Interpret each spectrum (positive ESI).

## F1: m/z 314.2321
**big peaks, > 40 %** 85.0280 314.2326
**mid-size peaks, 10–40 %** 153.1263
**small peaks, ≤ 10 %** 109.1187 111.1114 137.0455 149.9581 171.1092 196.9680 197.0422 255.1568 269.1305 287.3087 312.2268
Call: Composition C17H32NO4+; not identified further. Class: Fatty Acyls. Confidence 0.99. It comes off at 5.7 min.
Peak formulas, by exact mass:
  255.1568 C14H23O4+ loss of C3H9N
  153.1263 C10H17O+
  85.0280 C4H5O2+

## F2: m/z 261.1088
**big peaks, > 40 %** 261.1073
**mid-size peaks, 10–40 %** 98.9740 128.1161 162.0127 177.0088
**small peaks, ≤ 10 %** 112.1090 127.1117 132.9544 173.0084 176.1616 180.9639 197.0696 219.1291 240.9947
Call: Unknown. It comes off at 6.0 min.

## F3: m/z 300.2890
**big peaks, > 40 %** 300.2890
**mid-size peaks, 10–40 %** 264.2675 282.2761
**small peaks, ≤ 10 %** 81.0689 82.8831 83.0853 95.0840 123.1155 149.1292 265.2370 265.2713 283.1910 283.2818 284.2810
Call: C18H38NO2+; most likely C18H37NO2 as [M+H]+. No structure assigned. Confidence 0.94. It comes off at 6.2 min.
Peak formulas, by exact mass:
  300.2890 precursor
  282.2761 C18H36NO+ loss of H2O
  264.2675 C18H34N+ loss of 2 H2O
  123.1155 C9H15+
  83.0853 C6H11+
  81.0689 C6H9+

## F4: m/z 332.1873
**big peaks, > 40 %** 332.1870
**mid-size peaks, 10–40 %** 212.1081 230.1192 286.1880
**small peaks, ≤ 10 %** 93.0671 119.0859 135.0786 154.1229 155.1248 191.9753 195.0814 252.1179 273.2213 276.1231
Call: Unknown. It comes off at 6.3 min.

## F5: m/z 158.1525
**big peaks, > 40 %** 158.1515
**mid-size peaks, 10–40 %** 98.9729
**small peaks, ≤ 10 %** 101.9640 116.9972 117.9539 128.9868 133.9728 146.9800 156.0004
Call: Unassigned. It comes off at 6.3 min.

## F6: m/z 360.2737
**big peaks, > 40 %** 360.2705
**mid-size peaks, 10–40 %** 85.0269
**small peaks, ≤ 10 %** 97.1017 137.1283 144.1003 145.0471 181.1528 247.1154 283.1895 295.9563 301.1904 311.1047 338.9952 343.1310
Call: Fragments are those of a acylcarnitine. Mass fits CAR 12:0;O, C19H37NO5, as [M+H]+. It comes off at 6.4 min.
Peak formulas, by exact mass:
  360.2705 precursor
  283.1895 C16H27O4+ loss of C3H11NO
  144.1003 C7H14NO2+
  85.0269 C4H5O2+

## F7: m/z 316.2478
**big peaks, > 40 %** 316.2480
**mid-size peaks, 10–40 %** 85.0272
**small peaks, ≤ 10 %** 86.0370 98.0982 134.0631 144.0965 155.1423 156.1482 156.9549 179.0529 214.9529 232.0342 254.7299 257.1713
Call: Composition C17H34NO4+; not identified further. Class: Fatty Acyls. Confidence 1.00. It comes off at 6.4 min.
Peak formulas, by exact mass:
  316.2480 precursor
  155.1423 C10H19O+
  85.0272 C4H5O2+

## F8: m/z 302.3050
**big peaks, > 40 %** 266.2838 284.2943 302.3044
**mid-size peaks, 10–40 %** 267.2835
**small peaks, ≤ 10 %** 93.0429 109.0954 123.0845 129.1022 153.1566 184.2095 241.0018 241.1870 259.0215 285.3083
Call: Composition C18H40NO2+; not identified further. Confidence 0.99. It comes off at 6.5 min.
Peak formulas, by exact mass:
  302.3044 precursor
  284.2943 C18H38NO+ loss of H2O
  266.2838 C18H36N+ loss of 2 H2O

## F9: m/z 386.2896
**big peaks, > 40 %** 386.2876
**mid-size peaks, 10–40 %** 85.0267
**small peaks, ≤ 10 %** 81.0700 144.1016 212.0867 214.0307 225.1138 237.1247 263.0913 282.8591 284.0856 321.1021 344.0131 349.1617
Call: acylcarnitine; CAR 14:1;O; C21H39NO5; [M+H]+. It comes off at 6.7 min.
Peak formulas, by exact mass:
  386.2876 precursor
  144.1016 C7H14NO2+
  81.0700 C6H9+

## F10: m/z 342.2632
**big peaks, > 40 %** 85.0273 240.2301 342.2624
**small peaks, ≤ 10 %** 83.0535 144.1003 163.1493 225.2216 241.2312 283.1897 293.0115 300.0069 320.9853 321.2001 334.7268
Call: CAR 12:1, C19H35NO4, [M+H]+; acylcarnitine by its class-specific fragments. Double-bond position and branching are not determined. It comes off at 6.8 min.
Peak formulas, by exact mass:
  342.2624 precursor
  283.1897 C16H27O4+ loss of C3H9N
  240.2301 C15H30NO+
  144.1003 C7H14NO2+
  85.0273 C4H5O2+

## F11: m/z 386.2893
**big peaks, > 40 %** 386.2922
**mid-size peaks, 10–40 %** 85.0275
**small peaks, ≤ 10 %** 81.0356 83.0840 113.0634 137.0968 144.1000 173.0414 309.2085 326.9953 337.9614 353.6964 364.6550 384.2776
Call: acylcarnitine; CAR 14:1;O; C21H39NO5; [M+H]+. It comes off at 6.8 min.
Peak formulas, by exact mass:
  386.2922 precursor
  144.1000 C7H14NO2+
  85.0275 C4H5O2+
  83.0840 C6H11+

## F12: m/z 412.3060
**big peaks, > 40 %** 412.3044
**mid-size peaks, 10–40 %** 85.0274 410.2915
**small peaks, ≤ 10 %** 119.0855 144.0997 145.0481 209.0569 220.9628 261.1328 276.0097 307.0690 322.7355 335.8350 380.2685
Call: [M+H]+ of CAR 16:2;O, C23H41NO5 (rule-based lipid annotation). It comes off at 7.1 min.
Peak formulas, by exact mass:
  412.3044 precursor
  145.0481 C6H9O4+
  119.0855 C9H11+
  85.0274 C4H5O2+

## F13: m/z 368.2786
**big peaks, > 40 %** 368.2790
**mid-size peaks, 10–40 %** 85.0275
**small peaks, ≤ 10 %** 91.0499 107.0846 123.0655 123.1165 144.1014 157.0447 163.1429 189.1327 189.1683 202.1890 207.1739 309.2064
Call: Lipid: CAR 14:2 (C21H37NO4, [M+H]+). It comes off at 7.1 min.
Peak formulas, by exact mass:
  368.2790 precursor
  207.1739 C14H23O+
  144.1014 C7H14NO2+
  123.1165 C9H15+
  107.0846 C8H11+
  85.0275 C4H5O2+

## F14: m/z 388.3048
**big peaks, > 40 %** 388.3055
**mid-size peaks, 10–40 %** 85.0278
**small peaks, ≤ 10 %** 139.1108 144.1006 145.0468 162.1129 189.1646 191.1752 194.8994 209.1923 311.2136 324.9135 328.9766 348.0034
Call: Lipid: CAR 14:0;O (C21H41NO5, [M+H]+). Only the carbons, unsaturation and extra oxygens of the chain are known. It comes off at 7.2 min.
Peak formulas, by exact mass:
  388.3055 precursor
  144.1006 C7H14NO2+
  139.1108 C9H15O+
  85.0278 C4H5O2+

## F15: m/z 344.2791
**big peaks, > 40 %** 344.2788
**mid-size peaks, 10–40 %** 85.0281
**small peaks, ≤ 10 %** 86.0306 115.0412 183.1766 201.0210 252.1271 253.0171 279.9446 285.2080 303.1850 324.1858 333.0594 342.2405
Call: Composition C19H38NO4+; not identified further. Class: Fatty Acyls. Confidence 1.00. It comes off at 7.2 min.
Peak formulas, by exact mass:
  344.2788 precursor
  85.0281 C4H5O2+

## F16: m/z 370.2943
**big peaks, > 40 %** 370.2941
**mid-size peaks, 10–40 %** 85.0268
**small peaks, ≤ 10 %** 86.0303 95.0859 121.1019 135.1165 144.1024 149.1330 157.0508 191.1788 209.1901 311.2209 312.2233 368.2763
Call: Lipid: CAR 14:1 (C21H39NO4, [M+H]+). It comes off at 7.5 min.
Peak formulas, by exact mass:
  370.2941 precursor
  311.2209 C18H31O4+ loss of C3H9N
  191.1788 C14H23+
  135.1165 C10H15+

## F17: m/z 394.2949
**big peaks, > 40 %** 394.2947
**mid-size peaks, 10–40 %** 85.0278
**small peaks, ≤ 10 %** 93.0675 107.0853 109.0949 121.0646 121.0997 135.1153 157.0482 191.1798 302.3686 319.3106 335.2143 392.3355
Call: Composition C23H40NO4+; not identified further. Class: Fatty Acyls. Confidence 0.97. It comes off at 7.6 min.
Peak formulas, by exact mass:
  394.2947 precursor
  157.0482 C7H9O4+
  135.1153 C10H15+
  121.0997 C9H13+
  121.0646 C8H9O+
  107.0853 C8H11+
  85.0278 C4H5O2+

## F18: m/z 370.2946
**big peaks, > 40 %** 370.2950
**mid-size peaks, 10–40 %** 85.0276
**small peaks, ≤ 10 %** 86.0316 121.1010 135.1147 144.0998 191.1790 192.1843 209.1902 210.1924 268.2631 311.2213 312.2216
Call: acylcarnitine; CAR 14:1; C21H39NO4; [M+H]+. The chain is known only by its carbons and double bonds. It comes off at 7.6 min.
Peak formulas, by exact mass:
  370.2950 precursor
  311.2213 C18H31O4+ loss of C3H9N
  268.2631 C17H34NO+
  191.1790 C14H23+
  121.1010 C9H13+
  85.0276 C4H5O2+

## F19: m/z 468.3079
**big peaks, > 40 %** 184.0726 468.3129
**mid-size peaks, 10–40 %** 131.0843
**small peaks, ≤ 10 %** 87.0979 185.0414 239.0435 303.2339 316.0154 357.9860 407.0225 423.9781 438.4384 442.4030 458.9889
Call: Composition C22H47NO7P+; not identified further. Class: Glycerophospholipids. Confidence 0.98. It comes off at 7.6 min.
Peak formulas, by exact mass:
  184.0726 C5H15NO4P+
  131.0843 C10H11+

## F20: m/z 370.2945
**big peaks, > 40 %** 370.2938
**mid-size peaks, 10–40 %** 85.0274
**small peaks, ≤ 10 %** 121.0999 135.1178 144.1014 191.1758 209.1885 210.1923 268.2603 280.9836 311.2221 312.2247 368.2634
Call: Level 3: CAR 14:1 | C21H39NO4 | [M+H]+. It comes off at 7.6 min.
Peak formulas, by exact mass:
  370.2938 precursor
  268.2603 C17H34NO+
  209.1885 C14H25O+
  144.1014 C7H14NO2+
  121.0999 C9H13+
  85.0274 C4H5O2+

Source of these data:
Species: Mus musculus
MS platform: maXis
This injection: health: autism spectrum disorder model
Data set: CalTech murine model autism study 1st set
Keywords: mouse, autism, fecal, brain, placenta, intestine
